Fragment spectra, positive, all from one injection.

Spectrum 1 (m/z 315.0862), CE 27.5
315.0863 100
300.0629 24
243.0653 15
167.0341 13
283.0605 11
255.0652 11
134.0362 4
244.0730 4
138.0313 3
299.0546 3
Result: C17H14O6, seen as [M+H]+. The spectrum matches Odoratin, COc1ccc(-c2coc3cc(O)c(OC)cc3c2=O)cc1O (MSI level 2).
Annotated peaks: 315.0863 precursor; 300.0629 C16H12O6+•; 299.0546 C16H11O6+ loss of CH4; 283.0605 C16H11O5+ loss of CH4O; 255.0652 C15H11O4+ loss of C2H4O2; 244.0730 C14H12O4+•; 243.0653 C14H11O4+ loss of C3H4O2; 167.0341 C8H7O4+; 138.0313 C7H6O3+•; 134.0362 C8H6O2+•

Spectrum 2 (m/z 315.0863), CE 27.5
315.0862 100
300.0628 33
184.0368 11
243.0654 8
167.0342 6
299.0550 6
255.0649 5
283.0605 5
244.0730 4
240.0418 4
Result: Level 2: Odoratin | C17H14O6 | [M+H]+ | COc1ccc(-c2coc3cc(O)c(OC)cc3c2=O)cc1O A positional isomer or stereoisomer could give the same spectrum.
Annotated peaks: 315.0862 precursor; 300.0628 C16H12O6+•; 299.0550 C16H11O6+ loss of CH4; 283.0605 C16H11O5+ loss of CH4O; 255.0649 C15H11O4+ loss of C2H4O2; 244.0730 C14H12O4+•; 243.0654 C14H11O4+ loss of C3H4O2; 240.0418 C14H8O4+•; 184.0368 C8H8O5+•; 167.0342 C8H7O4+

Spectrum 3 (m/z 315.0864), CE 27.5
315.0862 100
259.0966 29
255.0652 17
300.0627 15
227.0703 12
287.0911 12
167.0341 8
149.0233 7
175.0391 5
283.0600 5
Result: C17H15O6+; most likely C17H14O6 as [M+H]+. No structure assigned. Estimated probability 0.98.
Annotated peaks: 315.0862 precursor; 300.0627 C16H12O6+•; 287.0911 C16H15O5+ loss of CO; 283.0600 C16H11O5+ loss of CH4O; 259.0966 C15H15O4+ loss of C2O2; 255.0652 C15H11O4+ loss of C2H4O2; 227.0703 C14H11O3+ loss of C3H4O3; 175.0391 C10H7O3+; 167.0341 C8H7O4+; 149.0233 C8H5O3+

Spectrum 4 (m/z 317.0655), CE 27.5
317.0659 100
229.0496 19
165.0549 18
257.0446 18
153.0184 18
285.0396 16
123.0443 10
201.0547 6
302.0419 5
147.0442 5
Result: Composition C16H13O7+; not identified further. Estimated probability 1.00.
Annotated peaks: 317.0659 precursor; 302.0419 C15H10O7+•; 285.0396 C15H9O6+ loss of CH4O; 257.0446 C14H9O5+ loss of C2H4O2; 229.0496 C13H9O4+ loss of C3H4O3; 201.0547 C12H9O3+; 165.0549 C9H9O3+; 153.0184 C7H5O4+; 147.0442 C9H7O2+; 123.0443 C7H7O2+

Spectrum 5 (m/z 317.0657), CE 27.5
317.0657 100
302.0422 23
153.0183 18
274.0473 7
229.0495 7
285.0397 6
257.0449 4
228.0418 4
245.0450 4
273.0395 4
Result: Composition C16H13O7+; not identified further. Likely class: Flavonoids. Estimated probability 1.00.
Annotated peaks: 317.0657 precursor; 302.0422 C15H10O7+•; 285.0397 C15H9O6+ loss of CH4O; 274.0473 C14H10O6+•; 273.0395 C14H9O6+ loss of C2H4O; 257.0449 C14H9O5+ loss of C2H4O2; 245.0450 C13H9O5+ loss of C3H4O2; 229.0495 C13H9O4+ loss of C3H4O3; 228.0418 C13H8O4+•; 153.0183 C7H5O4+

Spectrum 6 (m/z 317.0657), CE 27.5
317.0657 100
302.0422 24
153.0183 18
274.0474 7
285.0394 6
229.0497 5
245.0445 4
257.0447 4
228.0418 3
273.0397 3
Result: Composition C16H13O7+; not identified further. Likely class: Flavonoids. Estimated probability 1.00.
Annotated peaks: 317.0657 precursor; 302.0422 C15H10O7+•; 285.0394 C15H9O6+ loss of CH4O; 274.0474 C14H10O6+•; 273.0397 C14H9O6+ loss of C2H4O; 257.0447 C14H9O5+ loss of C2H4O2; 245.0445 C13H9O5+ loss of C3H4O2; 229.0497 C13H9O4+ loss of C3H4O3; 228.0418 C13H8O4+•; 153.0183 C7H5O4+

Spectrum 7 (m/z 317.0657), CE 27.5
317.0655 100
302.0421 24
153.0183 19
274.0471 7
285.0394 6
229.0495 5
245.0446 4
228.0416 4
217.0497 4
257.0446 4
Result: Composition C16H13O7+; not identified further. Likely class: Flavonoids. Estimated probability 1.00.
Annotated peaks: 317.0655 precursor; 302.0421 C15H10O7+•; 285.0394 C15H9O6+ loss of CH4O; 274.0471 C14H10O6+•; 257.0446 C14H9O5+ loss of C2H4O2; 245.0446 C13H9O5+ loss of C3H4O2; 229.0495 C13H9O4+ loss of C3H4O3; 228.0416 C13H8O4+•; 217.0497 C12H9O4+; 153.0183 C7H5O4+

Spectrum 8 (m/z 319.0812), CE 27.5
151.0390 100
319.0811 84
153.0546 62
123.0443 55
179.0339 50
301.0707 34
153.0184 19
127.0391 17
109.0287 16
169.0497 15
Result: C16H15O7+; most likely C16H14O7 as [M+H]+. No structure assigned. Estimated probability 1.00.
Annotated peaks: 319.0811 precursor; 301.0707 C16H13O6+ loss of H2O; 179.0339 C9H7O4+; 169.0497 C8H9O4+; 153.0546 C8H9O3+; 153.0184 C7H5O4+; 151.0390 C8H7O3+; 127.0391 C6H7O3+; 123.0443 C7H7O2+; 109.0287 C6H5O2+

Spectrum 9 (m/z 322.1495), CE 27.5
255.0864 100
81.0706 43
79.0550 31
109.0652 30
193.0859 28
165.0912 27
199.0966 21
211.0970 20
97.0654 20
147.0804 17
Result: C13H24NO8+; most likely C13H20O8 as [M+NH4]+. No structure assigned. Estimated probability 0.98.
Annotated peaks: 255.0864 C12H15O6+ loss of CH9NO2; 211.0970 C11H15O4+; 199.0966 C10H15O4+; 193.0859 C11H13O3+; 165.0912 C10H13O2+; 147.0804 C10H11O+; 109.0652 C7H9O+; 97.0654 C6H9O+; 81.0706 C6H9+; 79.0550 C6H7+

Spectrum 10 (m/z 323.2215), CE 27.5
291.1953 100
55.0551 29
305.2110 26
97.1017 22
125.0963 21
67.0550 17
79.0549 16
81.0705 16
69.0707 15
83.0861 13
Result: Composition C19H31O4+; not identified further. Estimated probability 1.00.
Annotated peaks: 305.2110 C19H29O3+ loss of H2O; 291.1953 C18H27O3+ loss of CH4O; 125.0963 C8H13O+; 97.1017 C7H13+; 83.0861 C6H11+; 81.0705 C6H9+; 79.0549 C6H7+; 69.0707 C5H9+; 67.0550 C5H7+; 55.0551 C4H7+

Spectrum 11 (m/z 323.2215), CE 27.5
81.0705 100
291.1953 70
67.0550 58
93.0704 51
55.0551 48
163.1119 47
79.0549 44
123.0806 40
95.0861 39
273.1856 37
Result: Composition C19H31O4+; not identified further. Estimated probability 1.00.
Annotated peaks: 291.1953 C18H27O3+ loss of CH4O; 273.1856 C18H25O2+ loss of CH6O2; 163.1119 C11H15O+; 123.0806 C8H11O+; 95.0861 C7H11+; 93.0704 C7H9+; 81.0705 C6H9+; 79.0549 C6H7+; 67.0550 C5H7+; 55.0551 C4H7+

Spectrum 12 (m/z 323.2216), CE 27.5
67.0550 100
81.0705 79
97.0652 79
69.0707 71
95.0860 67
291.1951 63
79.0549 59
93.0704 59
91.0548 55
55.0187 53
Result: Composition C19H31O4+; not identified further. Estimated probability 1.00.
Annotated peaks: 291.1951 C18H27O3+ loss of CH4O; 97.0652 C6H9O+; 95.0860 C7H11+; 93.0704 C7H9+; 91.0548 C7H7+; 81.0705 C6H9+; 79.0549 C6H7+; 69.0707 C5H9+; 67.0550 C5H7+; 55.0187 C3H3O+

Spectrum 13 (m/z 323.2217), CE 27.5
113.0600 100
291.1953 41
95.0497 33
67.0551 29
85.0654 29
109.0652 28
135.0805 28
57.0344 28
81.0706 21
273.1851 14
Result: Composition C19H31O4+; not identified further. Estimated probability 0.99.
Annotated peaks: 291.1953 C18H27O3+ loss of CH4O; 273.1851 C18H25O2+ loss of CH6O2; 135.0805 C9H11O+; 113.0600 C6H9O2+; 109.0652 C7H9O+; 95.0497 C6H7O+; 85.0654 C5H9O+; 81.0706 C6H9+; 67.0551 C5H7+; 57.0344 C3H5O+

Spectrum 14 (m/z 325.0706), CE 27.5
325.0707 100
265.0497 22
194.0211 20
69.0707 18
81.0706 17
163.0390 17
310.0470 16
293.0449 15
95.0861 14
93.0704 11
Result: Composition C18H13O6+; not identified further. Estimated probability 1.00.
Annotated peaks: 325.0707 precursor; 310.0470 C17H10O6+•; 293.0449 C17H9O5+ loss of CH4O; 265.0497 C16H9O4+ loss of C2H4O2; 194.0211 C9H6O5+•; 163.0390 C9H7O3+

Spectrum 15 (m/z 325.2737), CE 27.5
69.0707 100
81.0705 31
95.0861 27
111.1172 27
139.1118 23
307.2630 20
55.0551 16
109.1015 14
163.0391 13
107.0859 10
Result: Composition C20H37O3+; not identified further. Estimated probability 0.99.
Annotated peaks: 307.2630 C20H35O2+ loss of H2O; 139.1118 C9H15O+; 111.1172 C8H15+; 109.1015 C8H13+; 107.0859 C8H11+; 95.0861 C7H11+; 81.0705 C6H9+; 69.0707 C5H9+; 55.0551 C4H7+

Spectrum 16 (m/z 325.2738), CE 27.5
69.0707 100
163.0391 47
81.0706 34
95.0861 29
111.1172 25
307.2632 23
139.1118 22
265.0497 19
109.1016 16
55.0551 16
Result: Composition C20H37O3+; not identified further. Estimated probability 0.99.
Annotated peaks: 307.2632 C20H35O2+ loss of H2O; 139.1118 C9H15O+; 111.1172 C8H15+; 109.1016 C8H13+; 95.0861 C7H11+; 81.0706 C6H9+; 69.0707 C5H9+; 55.0551 C4H7+

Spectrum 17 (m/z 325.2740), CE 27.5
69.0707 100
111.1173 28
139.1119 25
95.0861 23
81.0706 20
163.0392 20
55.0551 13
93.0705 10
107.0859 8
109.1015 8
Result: Composition C20H37O3+; not identified further. Estimated probability 0.99.
Annotated peaks: 139.1119 C9H15O+; 111.1173 C8H15+; 109.1015 C8H13+; 107.0859 C8H11+; 95.0861 C7H11+; 93.0705 C7H9+; 81.0706 C6H9+; 69.0707 C5H9+; 55.0551 C4H7+

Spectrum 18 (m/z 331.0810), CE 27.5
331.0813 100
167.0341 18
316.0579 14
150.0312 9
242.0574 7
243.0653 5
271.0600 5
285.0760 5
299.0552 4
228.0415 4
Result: Composition C17H15O7+; not identified further. Likely class: Isoflavonoids. Estimated probability 1.00.
Annotated peaks: 331.0813 precursor; 316.0579 C16H12O7+•; 299.0552 C16H11O6+ loss of CH4O; 285.0760 C16H13O5+ loss of CH2O2; 271.0600 C15H11O5+ loss of C2H4O2; 243.0653 C14H11O4+ loss of C3H4O3; 242.0574 C14H10O4+•; 228.0415 C13H8O4+•; 167.0341 C8H7O4+; 150.0312 C8H6O3+•

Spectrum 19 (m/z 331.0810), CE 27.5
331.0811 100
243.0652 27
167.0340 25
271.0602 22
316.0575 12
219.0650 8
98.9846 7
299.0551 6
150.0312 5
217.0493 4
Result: Composition C17H15O7+; not identified further. Estimated probability 1.00.
Annotated peaks: 331.0811 precursor; 316.0575 C16H12O7+•; 299.0551 C16H11O6+ loss of CH4O; 271.0602 C15H11O5+ loss of C2H4O2; 243.0652 C14H11O4+ loss of C3H4O3; 219.0650 C12H11O4+; 217.0493 C12H9O4+; 167.0340 C8H7O4+; 150.0312 C8H6O3+•

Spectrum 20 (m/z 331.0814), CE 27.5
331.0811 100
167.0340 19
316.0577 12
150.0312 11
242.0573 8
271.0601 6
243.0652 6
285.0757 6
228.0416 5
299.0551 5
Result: Composition C17H15O7+; not identified further. Likely class: Isoflavonoids. Estimated probability 1.00.
Annotated peaks: 331.0811 precursor; 316.0577 C16H12O7+•; 299.0551 C16H11O6+ loss of CH4O; 285.0757 C16H13O5+ loss of CH2O2; 271.0601 C15H11O5+ loss of C2H4O2; 243.0652 C14H11O4+ loss of C3H4O3; 242.0573 C14H10O4+•; 228.0416 C13H8O4+•; 167.0340 C8H7O4+; 150.0312 C8H6O3+•

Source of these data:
Source given for the study: Wisteria sinensis
MS platform: Q Exactive
Data set: Reference metabolome of Wisteria sinensis, several tissues, redundant spectra removed
